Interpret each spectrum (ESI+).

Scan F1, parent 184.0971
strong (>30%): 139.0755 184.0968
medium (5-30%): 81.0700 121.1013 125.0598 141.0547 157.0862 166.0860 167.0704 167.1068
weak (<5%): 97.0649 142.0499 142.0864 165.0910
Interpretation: Ion C9H14NO3+, likely [M+H]+ of C9H13NO3; structure open. Eluted at 345 s.
Peak assignments: 184.0968: C9H14NO3+ precursor; 167.0704: C9H11O3+ (loss of NH3); 166.0860: C9H12NO2+ (loss of H2O); 157.0862: C8H13O3+ (loss of HCN); 142.0864: C7H12NO2+ (loss of C2H2O); 142.0499: C6H8NO3+ (loss of C3H6); 141.0547: C7H9O3+ (loss of C2H5N); 139.0755: C8H11O2+ (loss of CH3NO); 125.0598: C7H9O2+ (loss of C2H5NO); 97.0649: C6H9O+ (loss of C3H5NO2); 81.0700: C6H9+
Candidates for C9H13NO3 [M+H]+, with the chance of each: 3-Aipta, CC(=O)C1=C(O)C(C(C)C)NC1=O: 0.20; something else: 0.80

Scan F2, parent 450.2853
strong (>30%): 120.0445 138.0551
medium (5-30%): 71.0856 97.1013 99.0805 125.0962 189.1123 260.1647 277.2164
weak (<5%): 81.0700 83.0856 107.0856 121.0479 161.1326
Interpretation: Ion C25H40NO6+, likely [M+H]+ of C25H39NO6; structure open. Eluted at 346 s.
Peak assignments: 277.2164: C18H29O2+; 260.1647: C16H22NO2+; 189.1123: C9H17O4+; 161.1326: C12H17+; 138.0551: C7H8NO2+; 125.0962: C8H13O+; 120.0445: C7H6NO+; 99.0805: C6H11O+; 97.1013: C7H13+; 83.0856: C6H11+; 71.0856: C5H11+

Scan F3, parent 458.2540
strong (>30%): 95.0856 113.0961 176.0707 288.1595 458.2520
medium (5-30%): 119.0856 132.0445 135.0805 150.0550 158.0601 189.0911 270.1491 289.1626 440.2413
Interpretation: The ion is C26H36NO6+. Eluted at 347 s.
Peak assignments: 458.2520: C26H36NO6+ precursor; 288.1595: C17H22NO3+; 270.1491: C17H20NO2+; 189.0911: C12H13O2+; 176.0707: C10H10NO2+; 158.0601: C10H8NO+; 150.0550: C8H8NO2+; 135.0805: C9H11O+; 132.0445: C8H6NO+; 119.0856: C9H11+; 113.0961: C7H13O+; 95.0856: C7H11+

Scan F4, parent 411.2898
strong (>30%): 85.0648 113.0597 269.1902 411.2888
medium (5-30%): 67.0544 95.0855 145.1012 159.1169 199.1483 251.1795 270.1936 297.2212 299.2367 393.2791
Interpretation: The ion is C27H39O3+. Likely class: Steroids and steroid derivatives. Eluted at 347 s.
Peak assignments: 411.2888: C27H39O3+ precursor; 393.2791: C27H37O2+ (loss of H2O); 299.2367: C21H31O+; 297.2212: C21H29O+; 269.1902: C19H25O+; 251.1795: C19H23+; 199.1483: C15H19+; 159.1169: C12H15+; 145.1012: C11H13+; 113.0597: C6H9O2+; 95.0855: C7H11+; 85.0648: C5H9O+; 67.0544: C5H7+

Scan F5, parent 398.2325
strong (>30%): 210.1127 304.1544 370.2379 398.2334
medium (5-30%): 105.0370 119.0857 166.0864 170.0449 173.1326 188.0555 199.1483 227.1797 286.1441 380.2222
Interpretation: Ion C24H32NO4+, likely [M+H]+ of C24H31NO4; structure open. Eluted at 348 s.
Peak assignments: 398.2334: C24H32NO4+ precursor; 380.2222: C24H30NO3+ (loss of H2O); 370.2379: C23H32NO3+ (loss of CO); 304.1544: C17H22NO4+ (loss of C7H10); 286.1441: C17H20NO3+; 227.1797: C17H23+; 210.1127: C11H16NO3+; 199.1483: C15H19+; 173.1326: C13H17+; 170.0449: C7H8NO4+; 166.0864: C9H12NO2+; 119.0857: C9H11+
Candidates for C24H31NO4 [M+H]+, with the chance of each: Altercrasin E, CC=CC1C=C2C=CC3CC(C)CCC3C2(C)C(=O)C12C(=O)NC(C(C)O)C2=O: 0.10; CC=CC=CC1C=CC2CC(C)C=CC2C1(C)C(O)=C1C(=O)NC(C(C)O)C1=O (in silico): 0.10; something else: 0.80

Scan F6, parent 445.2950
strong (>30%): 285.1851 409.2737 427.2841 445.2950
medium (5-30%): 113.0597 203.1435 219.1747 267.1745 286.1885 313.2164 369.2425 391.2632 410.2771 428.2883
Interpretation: The ion is C27H41O5+. Eluted at 351 s.
Peak assignments: 445.2950: C27H41O5+ precursor; 427.2841: C27H39O4+ (loss of H2O); 409.2737: C27H37O3+ (loss of 2 H2O); 391.2632: C27H35O2+ (loss of 3 H2O); 369.2425: C24H33O3+ (loss of C3H8O2); 313.2164: C21H29O2+; 285.1851: C19H25O2+; 267.1745: C19H23O+; 219.1747: C15H23O+; 203.1435: C14H19O+; 113.0597: C6H9O2+

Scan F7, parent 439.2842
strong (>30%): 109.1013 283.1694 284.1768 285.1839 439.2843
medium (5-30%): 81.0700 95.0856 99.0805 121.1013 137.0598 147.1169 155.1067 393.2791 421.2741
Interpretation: The ion is C28H39O4+. Eluted at 352 s.
Peak assignments: 439.2843: C28H39O4+ precursor; 421.2741: C28H37O3+ (loss of H2O); 393.2791: C27H37O2+ (loss of CH2O2); 284.1768: C19H24O2+•; 283.1694: C19H23O2+; 155.1067: C9H15O2+; 147.1169: C11H15+; 137.0598: C8H9O2+; 109.1013: C8H13+; 99.0805: C6H11O+; 95.0856: C7H11+; 81.0700: C6H9+

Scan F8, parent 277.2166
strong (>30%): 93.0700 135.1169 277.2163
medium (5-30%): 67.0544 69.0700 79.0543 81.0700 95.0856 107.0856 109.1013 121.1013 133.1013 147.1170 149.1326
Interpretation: The ion is C18H29O2+. Eluted at 354 s.
Peak assignments: 277.2163: C18H29O2+ precursor; 149.1326: C11H17+; 147.1170: C11H15+; 135.1169: C10H15+; 133.1013: C10H13+; 109.1013: C8H13+; 107.0856: C8H11+; 95.0856: C7H11+; 93.0700: C7H9+; 81.0700: C6H9+; 79.0543: C6H7+; 69.0700: C5H9+; 67.0544: C5H7+

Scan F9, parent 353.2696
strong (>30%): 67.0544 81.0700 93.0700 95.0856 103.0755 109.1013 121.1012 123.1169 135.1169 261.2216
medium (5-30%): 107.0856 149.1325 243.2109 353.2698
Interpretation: Lipid MG 18:3 (C21H36O4, [M+H]+); chains and positions are not fixed. Eluted at 355 s.
Peak assignments: 353.2698: C21H37O4+ precursor; 261.2216: C18H29O+ (loss of C3H8O3); 243.2109: C18H27+; 149.1325: C11H17+; 135.1169: C10H15+; 123.1169: C9H15+; 109.1013: C8H13+; 107.0856: C8H11+; 103.0755: C5H11O2+; 95.0856: C7H11+; 93.0700: C7H9+; 81.0700: C6H9+; 67.0544: C5H7+

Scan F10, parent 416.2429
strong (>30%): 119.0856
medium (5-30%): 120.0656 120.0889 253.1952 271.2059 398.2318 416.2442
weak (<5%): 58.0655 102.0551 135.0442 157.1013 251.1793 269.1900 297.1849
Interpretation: The ion is C24H34NO5+. Eluted at 355 s.
Peak assignments: 416.2442: C24H34NO5+ precursor; 398.2318: C24H32NO4+ (loss of H2O); 271.2059: C19H27O+; 253.1952: C19H25+; 120.0656: C4H10NO3+; 119.0856: C9H11+; 102.0551: C4H8NO2+

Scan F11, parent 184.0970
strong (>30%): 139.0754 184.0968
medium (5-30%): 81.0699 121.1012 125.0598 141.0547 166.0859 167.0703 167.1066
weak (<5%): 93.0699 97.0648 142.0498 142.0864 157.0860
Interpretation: The ion is C9H14NO3+. Eluted at 356 s.
Peak assignments: 184.0968: C9H14NO3+ precursor; 167.0703: C9H11O3+ (loss of NH3); 166.0859: C9H12NO2+ (loss of H2O); 157.0860: C8H13O3+ (loss of HCN); 142.0864: C7H12NO2+ (loss of C2H2O); 142.0498: C6H8NO3+ (loss of C3H6); 141.0547: C7H9O3+ (loss of C2H5N); 139.0754: C8H11O2+ (loss of CH3NO); 125.0598: C7H9O2+ (loss of C2H5NO); 97.0648: C6H9O+ (loss of C3H5NO2); 93.0699: C7H9+ (loss of C2H5NO3); 81.0699: C6H9+

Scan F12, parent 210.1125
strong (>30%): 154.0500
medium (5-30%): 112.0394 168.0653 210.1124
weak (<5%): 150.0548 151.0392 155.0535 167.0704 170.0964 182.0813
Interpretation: Ion C11H16NO3+, likely [M+H]+ of C11H15NO3; structure open. Eluted at 358 s.
Peak assignments: 210.1124: C11H16NO3+ precursor; 182.0813: C9H12NO3+ (loss of C2H4); 168.0653: C8H10NO3+ (loss of C3H6); 154.0500: C7H8NO3+ (loss of C4H8); 112.0394: C5H6NO2+ (loss of C6H10O)

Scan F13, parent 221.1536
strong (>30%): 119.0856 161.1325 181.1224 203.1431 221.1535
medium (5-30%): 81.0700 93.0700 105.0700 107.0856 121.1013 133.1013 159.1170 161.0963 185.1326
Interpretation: Ion C14H21O2+, likely [M+H]+ of C14H20O2; structure open. Eluted at 358 s.
Peak assignments: 221.1535: C14H21O2+ precursor; 203.1431: C14H19O+ (loss of H2O); 185.1326: C14H17+ (loss of 2 H2O); 181.1224: C11H17O2+ (loss of C3H4); 161.1325: C12H17+ (loss of C2H4O2); 161.0963: C11H13O+ (loss of C3H8O); 159.1170: C12H15+ (loss of C2H6O2); 133.1013: C10H13+ (loss of C4H8O2); 119.0856: C9H11+; 107.0856: C8H11+; 105.0700: C8H9+; 93.0700: C7H9+; 81.0700: C6H9+

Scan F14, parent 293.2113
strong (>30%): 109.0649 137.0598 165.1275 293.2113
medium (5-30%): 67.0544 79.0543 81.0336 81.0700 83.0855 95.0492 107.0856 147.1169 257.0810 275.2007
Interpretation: The ion is C18H29O3+. Eluted at 358 s.
Peak assignments: 293.2113: C18H29O3+ precursor; 275.2007: C18H27O2+ (loss of H2O); 165.1275: C11H17O+; 147.1169: C11H15+; 137.0598: C8H9O2+; 109.0649: C7H9O+; 107.0856: C8H11+; 95.0492: C6H7O+; 83.0855: C6H11+; 81.0700: C6H9+; 81.0336: C5H5O+; 79.0543: C6H7+; 67.0544: C5H7+

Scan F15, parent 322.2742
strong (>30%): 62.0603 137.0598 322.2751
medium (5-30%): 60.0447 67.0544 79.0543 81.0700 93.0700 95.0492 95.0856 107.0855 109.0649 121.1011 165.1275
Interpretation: NAE 18:3, C20H35NO2, [M+H]+; N-acylethanolamine by its class-specific fragments. Eluted at 359 s.
Peak assignments: 322.2751: C20H36NO2+ precursor; 165.1275: C11H17O+; 137.0598: C8H9O2+; 109.0649: C7H9O+; 107.0855: C8H11+; 95.0856: C7H11+; 95.0492: C6H7O+; 93.0700: C7H9+; 81.0700: C6H9+; 79.0543: C6H7+; 67.0544: C5H7+; 62.0603: C2H8NO+; 60.0447: C2H6NO+

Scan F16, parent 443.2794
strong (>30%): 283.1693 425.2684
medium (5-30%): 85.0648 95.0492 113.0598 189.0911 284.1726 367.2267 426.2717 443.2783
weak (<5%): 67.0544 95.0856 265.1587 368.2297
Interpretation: The ion is C27H39O5+. Eluted at 359 s.
Peak assignments: 443.2783: C27H39O5+ precursor; 425.2684: C27H37O4+ (loss of H2O); 367.2267: C24H31O3+ (loss of C3H8O2); 283.1693: C19H23O2+; 189.0911: C12H13O2+; 113.0598: C6H9O2+; 95.0856: C7H11+; 95.0492: C6H7O+; 85.0648: C5H9O+; 67.0544: C5H7+

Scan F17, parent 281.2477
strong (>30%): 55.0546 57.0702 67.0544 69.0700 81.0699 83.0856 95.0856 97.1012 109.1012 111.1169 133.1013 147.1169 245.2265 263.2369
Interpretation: The ion is C18H33O2+. Likely class: Fatty Acyls. Eluted at 361 s.
Peak assignments: 263.2369: C18H31O+ (loss of H2O); 245.2265: C18H29+ (loss of 2 H2O); 147.1169: C11H15+; 133.1013: C10H13+; 111.1169: C8H15+; 109.1012: C8H13+; 97.1012: C7H13+; 95.0856: C7H11+; 83.0856: C6H11+; 81.0699: C6H9+; 69.0700: C5H9+; 67.0544: C5H7+; 57.0702: C4H9+; 55.0546: C4H7+

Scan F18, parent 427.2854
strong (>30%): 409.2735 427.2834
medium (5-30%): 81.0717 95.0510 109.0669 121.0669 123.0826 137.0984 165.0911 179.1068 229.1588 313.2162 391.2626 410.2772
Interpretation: The ion is C27H39O4+. Eluted at 361 s.
Peak assignments: 427.2834: C27H39O4+ precursor; 409.2735: C27H37O3+ (loss of H2O); 391.2626: C27H35O2+ (loss of 2 H2O); 313.2162: C21H29O2+; 229.1588: C16H21O+; 179.1068: C11H15O2+; 165.0911: C10H13O2+

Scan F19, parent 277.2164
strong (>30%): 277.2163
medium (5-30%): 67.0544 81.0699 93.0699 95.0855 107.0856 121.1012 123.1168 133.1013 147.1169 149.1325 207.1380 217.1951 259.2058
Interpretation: The ion is C18H29O2+. Likely class: Fatty Acyls. Eluted at 365 s.
Peak assignments: 277.2163: C18H29O2+ precursor; 259.2058: C18H27O+ (loss of H2O); 217.1951: C16H25+ (loss of C2H4O2); 207.1380: C13H19O2+ (loss of C5H10); 149.1325: C11H17+; 147.1169: C11H15+; 133.1013: C10H13+; 123.1168: C9H15+; 107.0856: C8H11+; 95.0855: C7H11+; 93.0699: C7H9+; 81.0699: C6H9+; 67.0544: C5H7+

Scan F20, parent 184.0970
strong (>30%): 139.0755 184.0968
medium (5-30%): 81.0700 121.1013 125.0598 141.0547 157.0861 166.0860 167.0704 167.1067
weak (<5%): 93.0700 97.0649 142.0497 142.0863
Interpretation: Ion C9H14NO3+, likely [M+H]+ of C9H13NO3; structure open. Eluted at 367 s.
Peak assignments: 184.0968: C9H14NO3+ precursor; 167.0704: C9H11O3+ (loss of NH3); 166.0860: C9H12NO2+ (loss of H2O); 157.0861: C8H13O3+ (loss of HCN); 142.0863: C7H12NO2+ (loss of C2H2O); 142.0497: C6H8NO3+ (loss of C3H6); 141.0547: C7H9O3+ (loss of C2H5N); 139.0755: C8H11O2+ (loss of CH3NO); 125.0598: C7H9O2+ (loss of C2H5NO); 97.0649: C6H9O+ (loss of C3H5NO2); 93.0700: C7H9+ (loss of C2H5NO3); 81.0700: C6H9+
Candidates for C9H13NO3 [M+H]+, with the chance of each: 3-Aipta, CC(=O)C1=C(O)C(C(C)C)NC1=O: 0.20; something else: 0.80

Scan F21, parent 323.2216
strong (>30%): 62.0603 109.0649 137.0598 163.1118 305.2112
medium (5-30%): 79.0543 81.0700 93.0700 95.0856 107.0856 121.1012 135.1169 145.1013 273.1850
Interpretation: The ion is C19H31O4+. Eluted at 368 s.
Peak assignments: 305.2112: C19H29O3+ (loss of H2O); 273.1850: C18H25O2+ (loss of CH6O2); 163.1118: C11H15O+; 145.1013: C11H13+; 137.0598: C8H9O2+; 135.1169: C10H15+; 109.0649: C7H9O+; 107.0856: C8H11+; 95.0856: C7H11+; 93.0700: C7H9+; 81.0700: C6H9+; 79.0543: C6H7+

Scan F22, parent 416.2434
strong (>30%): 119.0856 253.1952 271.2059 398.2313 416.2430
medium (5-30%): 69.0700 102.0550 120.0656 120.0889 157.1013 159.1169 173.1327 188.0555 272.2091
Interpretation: The ion is C24H34NO5+. Eluted at 369 s.
Peak assignments: 416.2430: C24H34NO5+ precursor; 271.2059: C19H27O+; 253.1952: C19H25+; 188.0555: C7H10NO5+; 173.1327: C13H17+; 159.1169: C12H15+; 157.1013: C12H13+; 120.0656: C4H10NO3+; 119.0856: C9H11+; 102.0550: C4H8NO2+; 69.0700: C5H9+

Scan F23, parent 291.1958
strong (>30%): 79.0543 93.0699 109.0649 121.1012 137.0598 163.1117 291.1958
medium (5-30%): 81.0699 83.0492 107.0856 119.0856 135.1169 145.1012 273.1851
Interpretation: The ion is C18H27O3+. Eluted at 369 s.
Peak assignments: 291.1958: C18H27O3+ precursor; 273.1851: C18H25O2+ (loss of H2O); 163.1117: C11H15O+; 145.1012: C11H13+; 137.0598: C8H9O2+; 135.1169: C10H15+; 119.0856: C9H11+; 109.0649: C7H9O+; 107.0856: C8H11+; 93.0699: C7H9+; 83.0492: C5H7O+; 81.0699: C6H9+; 79.0543: C6H7+

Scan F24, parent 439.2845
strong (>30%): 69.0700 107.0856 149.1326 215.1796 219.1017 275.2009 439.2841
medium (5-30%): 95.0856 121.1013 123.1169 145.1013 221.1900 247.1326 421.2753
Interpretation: The ion is C28H39O4+. Eluted at 369 s.
Peak assignments: 439.2841: C28H39O4+ precursor; 421.2753: C28H37O3+ (loss of H2O); 275.2009: C18H27O2+; 247.1326: C15H19O3+; 221.1900: C15H25O+; 219.1017: C13H15O3+; 215.1796: C16H23+; 149.1326: C11H17+; 145.1013: C11H13+; 123.1169: C9H15+; 107.0856: C8H11+; 95.0856: C7H11+; 69.0700: C5H9+

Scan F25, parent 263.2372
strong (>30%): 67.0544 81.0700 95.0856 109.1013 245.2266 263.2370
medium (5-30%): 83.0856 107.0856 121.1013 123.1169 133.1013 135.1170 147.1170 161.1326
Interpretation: The ion is C18H31O+. Likely class: Fatty Acyls. Eluted at 371 s.
Peak assignments: 263.2370: C18H31O+ precursor; 245.2266: C18H29+ (loss of H2O); 161.1326: C12H17+; 147.1170: C11H15+; 135.1170: C10H15+; 133.1013: C10H13+; 123.1169: C9H15+; 109.1013: C8H13+; 107.0856: C8H11+; 95.0856: C7H11+; 83.0856: C6H11+; 81.0700: C6H9+; 67.0544: C5H7+

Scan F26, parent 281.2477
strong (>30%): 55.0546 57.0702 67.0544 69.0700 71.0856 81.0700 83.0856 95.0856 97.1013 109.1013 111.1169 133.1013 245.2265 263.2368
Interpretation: The ion is C18H33O2+. Likely class: Fatty Acyls. Eluted at 372 s.
Peak assignments: 263.2368: C18H31O+ (loss of H2O); 245.2265: C18H29+ (loss of 2 H2O); 133.1013: C10H13+; 111.1169: C8H15+; 109.1013: C8H13+; 97.1013: C7H13+; 95.0856: C7H11+; 83.0856: C6H11+; 81.0700: C6H9+; 71.0856: C5H11+; 69.0700: C5H9+; 67.0544: C5H7+; 57.0702: C4H9+; 55.0546: C4H7+

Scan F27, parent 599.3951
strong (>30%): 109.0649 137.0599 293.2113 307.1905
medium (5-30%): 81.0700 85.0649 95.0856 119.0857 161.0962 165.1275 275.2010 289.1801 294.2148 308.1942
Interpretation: The ion is C36H55O7+. Eluted at 374 s.
Peak assignments: 307.1905: C18H27O4+; 293.2113: C18H29O3+; 289.1801: C18H25O3+; 275.2010: C18H27O2+; 165.1275: C11H17O+; 161.0962: C11H13O+; 137.0599: C8H9O2+; 119.0857: C9H11+; 109.0649: C7H9O+; 95.0856: C7H11+; 85.0649: C5H9O+; 81.0700: C6H9+

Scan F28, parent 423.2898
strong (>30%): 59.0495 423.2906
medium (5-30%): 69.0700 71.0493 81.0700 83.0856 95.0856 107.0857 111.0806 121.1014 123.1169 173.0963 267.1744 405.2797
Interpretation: Ion formula probably C28H39O3+. Eluted at 374 s.
Peak assignments: 423.2906: C28H39O3+ precursor; 405.2797: C28H37O2+ (loss of H2O); 267.1744: C19H23O+; 173.0963: C12H13O+; 123.1169: C9H15+; 111.0806: C7H11O+; 107.0857: C8H11+; 95.0856: C7H11+; 83.0856: C6H11+; 81.0700: C6H9+; 71.0493: C4H7O+; 69.0700: C5H9+; 59.0495: C3H7O+

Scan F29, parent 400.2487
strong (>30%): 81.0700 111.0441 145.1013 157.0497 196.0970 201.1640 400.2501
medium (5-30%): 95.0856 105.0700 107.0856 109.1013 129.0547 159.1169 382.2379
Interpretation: Ion C24H34NO4+, likely [M+H]+ of C24H33NO4; structure open. Eluted at 374 s.
Peak assignments: 400.2501: C24H34NO4+ precursor; 382.2379: C24H32NO3+ (loss of H2O); 201.1640: C15H21+; 196.0970: C10H14NO3+; 159.1169: C12H15+; 157.0497: C7H9O4+; 145.1013: C11H13+; 129.0547: C6H9O3+; 111.0441: C6H7O2+; 109.1013: C8H13+; 107.0856: C8H11+; 105.0700: C8H9+; 95.0856: C7H11+; 81.0700: C6H9+
Candidates for C24H33NO4 [M+H]+, with the chance of each: Altersetin, CC=CC=CC1C=CC2CC(C)CCC2C1(C)C(O)=C1C(=O)NC(C(C)O)C1=O: 0.19; CC=CC=CC1C=CC2CC(C)CCC2C1(C)C(O)=C1C(=O)C(CO)N(C)C1=O: 0.12; something else: 0.69

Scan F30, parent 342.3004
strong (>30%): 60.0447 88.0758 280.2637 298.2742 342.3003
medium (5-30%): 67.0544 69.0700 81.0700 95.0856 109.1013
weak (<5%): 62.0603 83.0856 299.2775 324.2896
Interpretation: Ion formula probably C20H40NO3+. Eluted at 375 s.
Peak assignments: 342.3003: C20H40NO3+ precursor; 324.2896: C20H38NO2+ (loss of H2O); 298.2742: C18H36NO2+ (loss of C2H4O); 280.2637: C18H34NO+ (loss of C2H6O2); 109.1013: C8H13+; 95.0856: C7H11+; 88.0758: C4H10NO+; 83.0856: C6H11+; 81.0700: C6H9+; 69.0700: C5H9+; 67.0544: C5H7+; 62.0603: C2H8NO+; 60.0447: C2H6NO+

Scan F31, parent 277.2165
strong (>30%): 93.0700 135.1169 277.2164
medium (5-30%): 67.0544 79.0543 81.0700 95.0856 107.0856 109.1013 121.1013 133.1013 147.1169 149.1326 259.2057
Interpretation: The ion is C18H29O2+. Eluted at 376 s.
Peak assignments: 277.2164: C18H29O2+ precursor; 259.2057: C18H27O+ (loss of H2O); 149.1326: C11H17+; 147.1169: C11H15+; 135.1169: C10H15+; 133.1013: C10H13+; 109.1013: C8H13+; 107.0856: C8H11+; 95.0856: C7H11+; 93.0700: C7H9+; 81.0700: C6H9+; 79.0543: C6H7+; 67.0544: C5H7+

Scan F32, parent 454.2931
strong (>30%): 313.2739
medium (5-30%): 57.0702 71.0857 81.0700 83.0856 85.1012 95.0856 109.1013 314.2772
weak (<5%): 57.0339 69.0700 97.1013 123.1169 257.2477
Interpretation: Lipid: LPE 16:0 (C21H44NO7P, [M+H]+). Branching and the place of the chain on the backbone are not determined. Eluted at 376 s.
Peak assignments: 313.2739: C19H37O3+; 109.1013: C8H13+; 95.0856: C7H11+; 85.1012: C6H13+; 83.0856: C6H11+; 81.0700: C6H9+; 71.0857: C5H11+; 57.0702: C4H9+; 57.0339: C3H5O+

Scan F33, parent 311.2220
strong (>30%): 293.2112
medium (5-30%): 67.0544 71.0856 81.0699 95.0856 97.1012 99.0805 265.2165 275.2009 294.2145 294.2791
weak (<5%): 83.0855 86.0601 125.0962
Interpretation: The ion is C18H31O4+. Eluted at 376 s.
Peak assignments: 293.2112: C18H29O3+ (loss of H2O); 275.2009: C18H27O2+ (loss of 2 H2O); 265.2165: C17H29O2+ (loss of CH2O2); 125.0962: C8H13O+; 99.0805: C6H11O+; 97.1012: C7H13+; 95.0856: C7H11+; 83.0855: C6H11+; 81.0699: C6H9+; 71.0856: C5H11+; 67.0544: C5H7+

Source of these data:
Species: Alternaria
MS platform: Q Exactive
Preparation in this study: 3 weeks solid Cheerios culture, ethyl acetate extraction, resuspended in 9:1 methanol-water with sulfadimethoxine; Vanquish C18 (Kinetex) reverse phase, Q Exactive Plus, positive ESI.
Extract: ethyl acetate
Time: 3 weeks
Material: fungal culture extract
Method: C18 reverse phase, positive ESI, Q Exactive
Dataset: Chemical and Genetic Fungal Diversity
Tags: LCMS, ALTERNARIA
MassIVE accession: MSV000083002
